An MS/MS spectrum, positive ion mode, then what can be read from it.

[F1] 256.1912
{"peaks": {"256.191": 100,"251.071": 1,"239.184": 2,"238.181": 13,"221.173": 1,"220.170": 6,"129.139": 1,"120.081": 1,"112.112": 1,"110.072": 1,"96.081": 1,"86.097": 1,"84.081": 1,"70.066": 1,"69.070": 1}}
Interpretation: Likely formula C14H25NO3 ([M+H]+, ion C14H26NO3+). RT = 1.8 min.
Peaks:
  69.070: C5H9+
  70.066: C4H8N+
  84.081: C5H10N+
  86.097: C5H12N+
  96.081: C6H10N+
  120.081: C8H10N+
  220.170: C14H22NO+ loss of 2 H2O
  238.181: C14H24NO2+ loss of H2O
  256.191: C14H26NO3+ precursor

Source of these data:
Sample origin: Mus musculus
Instrument: Q-Exactive
Study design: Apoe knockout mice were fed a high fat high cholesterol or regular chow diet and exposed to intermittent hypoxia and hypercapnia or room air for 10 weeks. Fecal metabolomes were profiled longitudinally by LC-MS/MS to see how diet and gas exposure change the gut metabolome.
Material: feces
Genotype: Apoe knockout
Title: ApoEKO IHC mousegut
